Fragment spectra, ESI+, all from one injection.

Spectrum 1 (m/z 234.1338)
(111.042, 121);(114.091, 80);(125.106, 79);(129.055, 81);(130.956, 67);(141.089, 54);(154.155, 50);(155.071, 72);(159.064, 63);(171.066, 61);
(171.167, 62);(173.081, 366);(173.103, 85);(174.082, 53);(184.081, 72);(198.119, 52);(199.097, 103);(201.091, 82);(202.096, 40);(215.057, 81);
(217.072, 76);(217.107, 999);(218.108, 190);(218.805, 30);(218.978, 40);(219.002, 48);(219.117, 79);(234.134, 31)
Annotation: The ion is C10H20NO5+. Retention 169 s.

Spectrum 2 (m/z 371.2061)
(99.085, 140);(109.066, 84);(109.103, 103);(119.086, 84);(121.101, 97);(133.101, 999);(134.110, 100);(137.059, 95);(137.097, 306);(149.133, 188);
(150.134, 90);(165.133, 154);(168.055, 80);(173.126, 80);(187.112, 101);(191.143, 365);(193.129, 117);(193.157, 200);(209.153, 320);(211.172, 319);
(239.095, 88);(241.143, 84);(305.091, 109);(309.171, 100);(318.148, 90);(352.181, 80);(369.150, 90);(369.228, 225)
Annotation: The ion is C19H31O7+. Retention 186 s.

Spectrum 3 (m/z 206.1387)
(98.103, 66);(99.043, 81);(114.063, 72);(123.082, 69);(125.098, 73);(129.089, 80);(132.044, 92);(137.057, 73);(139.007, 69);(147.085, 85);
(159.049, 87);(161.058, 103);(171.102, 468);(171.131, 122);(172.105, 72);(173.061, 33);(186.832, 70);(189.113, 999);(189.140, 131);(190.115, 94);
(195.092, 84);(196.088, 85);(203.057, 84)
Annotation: The ion is C9H20NO4+. Retention 191 s.

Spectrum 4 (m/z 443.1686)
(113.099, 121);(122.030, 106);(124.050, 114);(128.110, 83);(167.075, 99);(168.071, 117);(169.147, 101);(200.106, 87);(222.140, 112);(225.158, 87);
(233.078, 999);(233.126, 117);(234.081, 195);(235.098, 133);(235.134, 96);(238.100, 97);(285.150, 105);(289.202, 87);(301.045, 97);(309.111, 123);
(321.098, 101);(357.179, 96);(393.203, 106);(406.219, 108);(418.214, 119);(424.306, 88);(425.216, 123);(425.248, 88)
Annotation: The ion is C22H28NaO8+. Retention 200 s.

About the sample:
Organism: Homo sapiens
Acquired on: maXis
Method: C18 reverse phase, ESI positive, maXis
Material: skin swab
Extract: ethanol-water (1:1)
Clinical group: healthy
Data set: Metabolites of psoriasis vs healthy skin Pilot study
